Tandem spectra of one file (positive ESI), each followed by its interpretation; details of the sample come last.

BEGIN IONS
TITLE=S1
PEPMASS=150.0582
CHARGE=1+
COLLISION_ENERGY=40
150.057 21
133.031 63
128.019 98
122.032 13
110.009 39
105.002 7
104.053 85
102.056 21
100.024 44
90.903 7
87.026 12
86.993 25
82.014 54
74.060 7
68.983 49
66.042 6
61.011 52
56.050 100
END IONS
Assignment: Best structure, with high confidence: Methionine, CSCCC(N)C(=O)O (C5H11NO2S, [M+H]+). Likely class: Carboxylic acids and derivatives. (p = 0.90). It comes off at 1.0 min.
Candidates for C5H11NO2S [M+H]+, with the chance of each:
Methionine, CSCCC(N)C(=O)O: 0.90
other: 0.10
Annotated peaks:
150.057 precursor
133.031 C5H9O2S+
104.053 C4H10NS+
102.056 C4H8NO2+
87.026 C4H7S+
74.060 C3H8NO+
61.011 C2H5S+
56.050 C3H6N+

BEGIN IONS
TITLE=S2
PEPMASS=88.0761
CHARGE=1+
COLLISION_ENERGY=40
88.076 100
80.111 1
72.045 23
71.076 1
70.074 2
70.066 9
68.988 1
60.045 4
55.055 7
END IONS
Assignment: Ion formula C4H10NO+; adduct and structure open. (p = 0.92). It comes off at 1.1 min.
Candidates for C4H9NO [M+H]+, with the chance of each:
Isobutyramide, CC(C)C(N)=O: 0.34
Dimethylacetamide, CC(=O)N(C)C: 0.17
Butyramide, CCCC(N)=O: 0.13
2-amino-2-methylcyclopropan-1-ol, CC1(N)CC1O: 0.04
butanal oxime, CCCC=NO: 0.04
other: 0.28
Annotated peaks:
88.076 precursor
72.045 C3H6NO+
70.066 C4H8N+
60.045 C2H6NO+

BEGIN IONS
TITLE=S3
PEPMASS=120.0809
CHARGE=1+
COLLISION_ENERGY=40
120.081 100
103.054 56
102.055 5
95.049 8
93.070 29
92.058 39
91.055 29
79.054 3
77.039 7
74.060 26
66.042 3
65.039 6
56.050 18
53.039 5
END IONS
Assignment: Ion formula C8H10N+; adduct and structure open. (p = 1.00). It comes off at 1.1 min.
Annotated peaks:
120.081 precursor
103.054 C8H7+
93.070 C7H9+
91.055 C7H7+
79.054 C6H7+
77.039 C6H5+
65.039 C5H5+
56.050 C3H6N+
53.039 C4H5+

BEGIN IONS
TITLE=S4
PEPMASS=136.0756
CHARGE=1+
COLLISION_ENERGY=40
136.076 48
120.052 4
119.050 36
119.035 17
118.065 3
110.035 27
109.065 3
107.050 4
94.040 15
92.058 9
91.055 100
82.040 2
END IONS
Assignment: Ion formula C8H10NO+; adduct and structure open. May be an in-source fragment. (p = 1.00). It comes off at 1.1 min.
Annotated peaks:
136.076 precursor
119.050 C8H7O+
107.050 C7H7O+
91.055 C7H7+

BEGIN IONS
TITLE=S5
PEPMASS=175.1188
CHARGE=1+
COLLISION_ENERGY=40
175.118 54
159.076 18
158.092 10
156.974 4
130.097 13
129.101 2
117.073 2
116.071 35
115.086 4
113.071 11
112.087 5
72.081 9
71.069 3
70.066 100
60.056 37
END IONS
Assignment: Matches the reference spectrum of Arginine. Formula C6H14N4O2, ion [M+H]+, structure N=C(N)NCCCC(N)C(=O)O. No standard was run, so an isomer is possible. Belongs to Carboxylic acids and derivatives. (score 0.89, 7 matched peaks). It comes off at 1.1 min.
Annotated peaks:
175.118 precursor
158.092 C6H12N3O2+
130.097 C5H12N3O+
116.071 C5H10NO2+
115.086 C5H11N2O+
112.087 C5H10N3+
72.081 C4H10N+
70.066 C4H8N+

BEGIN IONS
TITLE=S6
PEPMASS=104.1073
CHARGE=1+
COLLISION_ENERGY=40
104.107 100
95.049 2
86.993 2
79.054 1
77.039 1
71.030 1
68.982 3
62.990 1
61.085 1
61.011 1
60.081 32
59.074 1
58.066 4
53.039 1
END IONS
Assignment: Ion formula C5H14NO+; adduct and structure open. Likely class: Organonitrogen compounds. May be an in-source fragment. (p = 0.99). It comes off at 1.1 min.
Annotated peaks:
104.107 precursor
60.081 C3H10N+
58.066 C3H8N+

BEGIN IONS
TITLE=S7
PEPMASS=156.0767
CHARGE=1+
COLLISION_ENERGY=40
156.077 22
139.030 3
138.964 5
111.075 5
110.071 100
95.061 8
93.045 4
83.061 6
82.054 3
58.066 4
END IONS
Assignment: C6H9N3O2, seen as [M+H]+. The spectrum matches histidine, NC(Cc1cnc[nH]1)C(=O)O (MSI level 2). Regioisomers cannot be ruled out by MS2. Class: Organic acids and derivatives / Carboxylic acids and derivatives. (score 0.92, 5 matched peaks). It comes off at 1.1 min.
Annotated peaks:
156.077 precursor
110.071 C5H8N3+ histidine immonium
95.061 C5H7N2+
93.045 C5H5N2+
83.061 C4H7N2+

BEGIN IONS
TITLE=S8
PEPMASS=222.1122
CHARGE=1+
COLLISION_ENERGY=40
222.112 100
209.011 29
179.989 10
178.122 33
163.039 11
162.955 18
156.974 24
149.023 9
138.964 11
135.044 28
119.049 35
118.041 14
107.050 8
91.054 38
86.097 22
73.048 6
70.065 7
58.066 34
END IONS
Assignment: Ion formula C12H16NO3+; adduct and structure open. (p = 1.00). It comes off at 1.1 min.
Candidates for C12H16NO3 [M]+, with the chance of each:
C[N+](C)(C)CC(=O)c1ccc(C(=O)O)cc1 (in silico): 0.14
C[N+](C)(C)C(C(=O)O)C(=O)c1ccccc1 (in silico): 0.03
other: 0.83
Annotated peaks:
222.112 precursor
178.122 C11H16NO+
163.039 C9H7O3+
149.023 C8H5O3+
135.044 C8H7O2+
119.049 C8H7O+
118.041 C8H6O+•
107.050 C7H7O+
91.054 C7H7+
86.097 C5H12N+
70.065 C4H8N+
58.066 C3H8N+

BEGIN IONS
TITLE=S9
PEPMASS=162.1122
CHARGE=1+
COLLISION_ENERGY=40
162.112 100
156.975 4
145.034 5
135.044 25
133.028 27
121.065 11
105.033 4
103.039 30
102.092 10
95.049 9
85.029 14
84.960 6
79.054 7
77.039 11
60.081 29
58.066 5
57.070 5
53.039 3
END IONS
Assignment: Ion formula C7H16NO3+; adduct and structure open. Likely class: Organonitrogen compounds. (p = 1.00). It comes off at 1.1 min.
Annotated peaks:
162.112 precursor
103.039 C4H7O3+
102.092 C5H12NO+
95.049 C6H7O+
85.029 C4H5O2+
79.054 C6H7+
77.039 C6H5+
60.081 C3H10N+
58.066 C3H8N+
57.070 C4H9+
53.039 C4H5+

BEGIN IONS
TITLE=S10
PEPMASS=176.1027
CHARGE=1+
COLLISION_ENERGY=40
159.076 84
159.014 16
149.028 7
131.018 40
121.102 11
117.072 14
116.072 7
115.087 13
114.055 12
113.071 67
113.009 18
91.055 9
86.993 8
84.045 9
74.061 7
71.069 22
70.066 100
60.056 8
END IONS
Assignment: Best structure, with high confidence: Citrulline, NC(=O)NCCCC(N)C(=O)O (C6H13N3O3, [M+H]+). Likely class: Carboxylic acids and derivatives. (p = 0.94). It comes off at 1.1 min.
Candidates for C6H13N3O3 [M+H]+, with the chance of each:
Citrulline, NC(=O)NCCCC(N)C(=O)O: 0.94
other: 0.06
Annotated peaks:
159.076 C6H11N2O3+
116.072 C5H10NO2+
115.087 C5H11N2O+
114.055 C5H8NO2+
113.071 C5H9N2O+
84.045 C4H6NO+
74.061 C3H8NO+
70.066 C4H8N+

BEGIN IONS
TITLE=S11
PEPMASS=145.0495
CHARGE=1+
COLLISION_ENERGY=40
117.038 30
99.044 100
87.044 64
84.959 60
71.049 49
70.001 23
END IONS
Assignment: Ion formula C6H9O4+; adduct and structure open. (p = 1.00). It comes off at 1.1 min.
Annotated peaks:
99.044 C5H7O2+
87.044 C4H7O2+
71.049 C4H7O+

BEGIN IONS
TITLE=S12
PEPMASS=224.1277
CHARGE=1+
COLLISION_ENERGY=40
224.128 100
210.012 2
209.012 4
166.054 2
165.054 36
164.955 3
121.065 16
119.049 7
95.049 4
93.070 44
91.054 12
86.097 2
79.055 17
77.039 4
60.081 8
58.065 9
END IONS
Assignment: Ion formula C12H18NO3+; adduct and structure open. (p = 1.00). It comes off at 1.1 min.
Candidates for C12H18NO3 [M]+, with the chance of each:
tyrosine betaine, C[N+](C)(C)C(Cc1ccc(O)cc1)C(=O)O: 0.10
C[N+](C)(C)CC(OC(=O)O)c1ccccc1 (in silico): 0.05
other: 0.85
Annotated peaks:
224.128 precursor
165.054 C9H9O3+
121.065 C8H9O+
119.049 C8H7O+
95.049 C6H7O+
93.070 C7H9+
91.054 C7H7+
86.097 C5H12N+
79.055 C6H7+
77.039 C6H5+
60.081 C3H10N+
58.065 C3H8N+

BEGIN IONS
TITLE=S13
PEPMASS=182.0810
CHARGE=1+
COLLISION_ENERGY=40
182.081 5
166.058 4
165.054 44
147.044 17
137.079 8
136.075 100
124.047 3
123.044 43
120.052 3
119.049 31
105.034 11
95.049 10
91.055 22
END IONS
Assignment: Ion formula C9H12NO3+; adduct and structure open. Likely class: Carboxylic acids and derivatives. (p = 1.00). It comes off at 1.1 min.
Annotated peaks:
182.081 precursor
165.054 C9H9O3+
147.044 C9H7O2+
136.075 C8H10NO+
123.044 C7H7O2+
119.049 C8H7O+
105.034 C7H5O+
95.049 C6H7O+
91.055 C7H7+

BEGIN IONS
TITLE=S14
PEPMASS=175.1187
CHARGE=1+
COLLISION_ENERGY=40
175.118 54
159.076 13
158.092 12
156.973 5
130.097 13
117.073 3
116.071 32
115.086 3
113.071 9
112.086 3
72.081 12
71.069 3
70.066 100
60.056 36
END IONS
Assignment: [M+H]+ of Arginine (C6H14N4O2); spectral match. N=C(N)NCCCC(N)C(=O)O Regioisomers cannot be ruled out by MS2. Belongs to Carboxylic acids and derivatives. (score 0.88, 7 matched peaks). It comes off at 1.1 min.
Annotated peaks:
175.118 precursor
158.092 C6H12N3O2+
130.097 C5H12N3O+
116.071 C5H10NO2+
112.086 C5H10N3+
72.081 C4H10N+
70.066 C4H8N+

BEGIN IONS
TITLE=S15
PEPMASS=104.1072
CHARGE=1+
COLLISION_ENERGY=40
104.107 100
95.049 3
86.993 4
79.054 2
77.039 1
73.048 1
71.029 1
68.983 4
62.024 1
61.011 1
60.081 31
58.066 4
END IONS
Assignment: Ion formula C5H14NO+; adduct and structure open. Likely class: Organonitrogen compounds. May be an in-source fragment. (p = 0.99). It comes off at 1.1 min.
Annotated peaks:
104.107 precursor
60.081 C3H10N+
58.066 C3H8N+

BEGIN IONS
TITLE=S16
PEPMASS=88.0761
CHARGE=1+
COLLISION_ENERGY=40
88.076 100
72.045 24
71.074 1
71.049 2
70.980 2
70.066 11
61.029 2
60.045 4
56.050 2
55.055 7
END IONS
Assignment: Ion formula C4H10NO+; adduct and structure open. (p = 0.92). It comes off at 1.1 min.
Candidates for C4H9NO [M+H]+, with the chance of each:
Isobutyramide, CC(C)C(N)=O: 0.34
Dimethylacetamide, CC(=O)N(C)C: 0.17
Butyramide, CCCC(N)=O: 0.13
2-amino-2-methylcyclopropan-1-ol, CC1(N)CC1O: 0.04
butanal oxime, CCCC=NO: 0.04
other: 0.28
Annotated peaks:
88.076 precursor
72.045 C3H6NO+
71.049 C4H7O+
70.066 C4H8N+
60.045 C2H6NO+
56.050 C3H6N+

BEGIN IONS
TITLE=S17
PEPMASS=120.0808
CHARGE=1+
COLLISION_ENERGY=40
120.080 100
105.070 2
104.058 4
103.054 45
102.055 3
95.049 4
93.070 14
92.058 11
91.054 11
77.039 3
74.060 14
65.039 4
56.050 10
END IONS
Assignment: Ion formula C8H10N+; adduct and structure open. May be an in-source fragment. (p = 1.00). It comes off at 1.1 min.
Annotated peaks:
120.080 precursor
103.054 C8H7+
93.070 C7H9+
91.054 C7H7+
77.039 C6H5+
65.039 C5H5+
56.050 C3H6N+

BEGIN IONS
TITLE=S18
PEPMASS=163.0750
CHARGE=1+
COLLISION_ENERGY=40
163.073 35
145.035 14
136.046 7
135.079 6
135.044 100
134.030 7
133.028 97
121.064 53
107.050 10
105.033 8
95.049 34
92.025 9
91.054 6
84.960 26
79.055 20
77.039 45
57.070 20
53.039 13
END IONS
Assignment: Ion formula C10H11O2+; adduct and structure open. (p = 0.99). It comes off at 1.1 min.
Candidates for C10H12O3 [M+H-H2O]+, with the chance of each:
Ethyl 4-methoxybenzoate, CCOC(=O)c1ccc(OC)cc1: 0.20
other: 0.80
Annotated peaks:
135.044 C8H7O2+
133.028 C8H5O2+
121.064 C8H9O+
107.050 C7H7O+
105.033 C7H5O+
95.049 C6H7O+
91.054 C7H7+
79.055 C6H7+
77.039 C6H5+
53.039 C4H5+

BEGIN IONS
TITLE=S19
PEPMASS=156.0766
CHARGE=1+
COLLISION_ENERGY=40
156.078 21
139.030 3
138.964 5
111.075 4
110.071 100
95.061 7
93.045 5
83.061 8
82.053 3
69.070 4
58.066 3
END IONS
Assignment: Level 2: histidine | C6H9N3O2 | [M+H]+ | c1(CC(N)C(=O)O)cnc[nH]1 Isomers are not excluded. (Organic acids and derivatives > Carboxylic acids and derivatives). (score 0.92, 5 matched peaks). It comes off at 1.1 min.
Annotated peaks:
156.078 precursor
110.071 C5H8N3+ histidine immonium
95.061 C5H7N2+
93.045 C5H5N2+
83.061 C4H7N2+

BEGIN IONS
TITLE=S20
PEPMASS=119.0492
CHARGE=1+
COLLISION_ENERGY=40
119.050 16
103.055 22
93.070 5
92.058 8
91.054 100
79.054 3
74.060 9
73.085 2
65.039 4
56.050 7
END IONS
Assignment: Ion formula C8H7O+; adduct and structure open. (p = 0.99). It comes off at 1.1 min.
Candidates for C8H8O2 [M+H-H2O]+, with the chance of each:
Phenylacetic acid, O=C(O)Cc1ccccc1: 0.30
other: 0.70
Annotated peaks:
119.050 precursor
91.054 C7H7+

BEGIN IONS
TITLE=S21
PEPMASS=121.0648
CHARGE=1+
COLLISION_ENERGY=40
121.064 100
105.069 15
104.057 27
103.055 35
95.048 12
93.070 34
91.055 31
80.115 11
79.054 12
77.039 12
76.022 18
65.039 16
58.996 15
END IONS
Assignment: Ion formula C8H9O+; adduct and structure open. (p = 0.99). It comes off at 1.1 min.
Annotated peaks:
121.064 precursor
103.055 C8H7+
93.070 C7H9+
91.055 C7H7+
79.054 C6H7+
77.039 C6H5+
65.039 C5H5+

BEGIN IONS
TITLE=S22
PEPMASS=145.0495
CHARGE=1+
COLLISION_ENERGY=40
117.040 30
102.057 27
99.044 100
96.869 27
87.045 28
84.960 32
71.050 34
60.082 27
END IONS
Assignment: Ion formula C6H9O4+; adduct and structure open. (p = 1.00). It comes off at 1.1 min.
Annotated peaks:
99.044 C5H7O2+
87.045 C4H7O2+
71.050 C4H7O+

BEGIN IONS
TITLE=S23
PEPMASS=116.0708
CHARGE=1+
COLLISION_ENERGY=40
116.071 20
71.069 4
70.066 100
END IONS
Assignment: Ion formula C5H10NO2+; adduct and structure open. Likely class: Carboxylic acids and derivatives. May be an in-source fragment. (p = 1.00). It comes off at 1.1 min.
Annotated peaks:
116.071 precursor
70.066 C4H8N+

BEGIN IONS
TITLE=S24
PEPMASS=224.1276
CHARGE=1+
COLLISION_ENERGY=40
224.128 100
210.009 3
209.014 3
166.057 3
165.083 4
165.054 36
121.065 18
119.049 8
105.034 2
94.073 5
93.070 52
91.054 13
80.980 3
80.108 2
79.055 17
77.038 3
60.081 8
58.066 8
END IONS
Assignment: Ion formula C12H18NO3+; adduct and structure open. (p = 1.00). It comes off at 1.1 min.
Candidates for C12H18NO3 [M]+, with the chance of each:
tyrosine betaine, C[N+](C)(C)C(Cc1ccc(O)cc1)C(=O)O: 0.10
C[N+](C)(C)CC(OC(=O)O)c1ccccc1 (in silico): 0.05
other: 0.85
Annotated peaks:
224.128 precursor
165.054 C9H9O3+
121.065 C8H9O+
119.049 C8H7O+
105.034 C7H5O+
93.070 C7H9+
91.054 C7H7+
79.055 C6H7+
77.038 C6H5+
60.081 C3H10N+
58.066 C3H8N+

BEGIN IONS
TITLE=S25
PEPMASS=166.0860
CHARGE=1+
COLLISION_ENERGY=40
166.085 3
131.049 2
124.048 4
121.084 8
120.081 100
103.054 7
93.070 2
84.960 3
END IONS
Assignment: C9H11NO2, seen as [M+H]+. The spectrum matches Phenylalanine, NC(Cc1ccccc1)C(=O)O (MSI level 2). Stereochemistry is not determined. Belongs to Carboxylic acids and derivatives. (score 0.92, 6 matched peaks). It comes off at 1.2 min.
Annotated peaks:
166.085 precursor
131.049 C9H7O+
120.081 C8H10N+
103.054 C8H7+
93.070 C7H9+

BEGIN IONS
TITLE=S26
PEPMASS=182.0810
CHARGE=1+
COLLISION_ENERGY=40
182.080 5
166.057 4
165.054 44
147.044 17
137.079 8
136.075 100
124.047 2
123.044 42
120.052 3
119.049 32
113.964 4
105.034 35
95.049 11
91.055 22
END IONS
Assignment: Ion formula C9H12NO3+; adduct and structure open. Likely class: Carboxylic acids and derivatives. (p = 1.00). It comes off at 1.2 min.
Annotated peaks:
182.080 precursor
165.054 C9H9O3+
147.044 C9H7O2+
136.075 C8H10NO+
123.044 C7H7O2+
119.049 C8H7O+
105.034 C7H5O+
95.049 C6H7O+
91.055 C7H7+

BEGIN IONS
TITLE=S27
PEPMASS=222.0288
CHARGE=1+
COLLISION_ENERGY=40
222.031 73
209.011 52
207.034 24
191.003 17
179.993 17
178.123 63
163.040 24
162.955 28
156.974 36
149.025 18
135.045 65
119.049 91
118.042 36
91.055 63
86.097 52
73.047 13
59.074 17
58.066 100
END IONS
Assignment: Ion formula C5H14KNO4P+; adduct and structure open. Another ion of the same compound would help confirm this. (p = 0.98). It comes off at 1.2 min.
Annotated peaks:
222.031 precursor
162.955 C2H5KO4P+
86.097 C5H12N+
58.066 C3H8N+

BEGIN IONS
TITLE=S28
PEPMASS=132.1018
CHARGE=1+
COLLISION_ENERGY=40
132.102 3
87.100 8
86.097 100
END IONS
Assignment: Likely formula C6H13NO2 ([M+H]+, ion C6H14NO2+). Likely class: Carboxylic acids and derivatives. (p = 0.99). It comes off at 1.2 min.
Candidates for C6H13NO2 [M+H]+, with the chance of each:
Leucine, CC(C)CC(N)C(=O)O: 0.28
Isoleucine, CCC(C)C(N)C(=O)O: 0.08
other: 0.64
Annotated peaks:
132.102 precursor
86.097 C5H12N+

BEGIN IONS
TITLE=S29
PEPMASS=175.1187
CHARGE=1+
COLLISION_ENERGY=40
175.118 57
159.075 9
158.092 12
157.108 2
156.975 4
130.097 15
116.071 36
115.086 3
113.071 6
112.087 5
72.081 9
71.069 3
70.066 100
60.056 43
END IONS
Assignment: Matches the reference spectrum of Arginine. Formula C6H14N4O2, ion [M+H]+, structure N=C(N)NCCCC(N)C(=O)O. No standard was run, so an isomer is possible. Class: Organic acids and derivatives > Carboxylic acids and derivatives. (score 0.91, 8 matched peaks). It comes off at 1.2 min.
Annotated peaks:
175.118 precursor
158.092 C6H12N3O2+
130.097 C5H12N3O+
116.071 C5H10NO2+
112.087 C5H10N3+
72.081 C4H10N+
70.066 C4H8N+

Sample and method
Sample origin: Homo sapiens
Instrument: Thermo Orbitrap Exploris 120
Preparation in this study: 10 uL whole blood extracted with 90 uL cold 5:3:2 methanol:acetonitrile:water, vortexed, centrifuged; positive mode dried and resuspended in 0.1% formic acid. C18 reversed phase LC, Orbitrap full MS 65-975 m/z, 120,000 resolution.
Material: whole blood
Method: positive ion mode, C18
This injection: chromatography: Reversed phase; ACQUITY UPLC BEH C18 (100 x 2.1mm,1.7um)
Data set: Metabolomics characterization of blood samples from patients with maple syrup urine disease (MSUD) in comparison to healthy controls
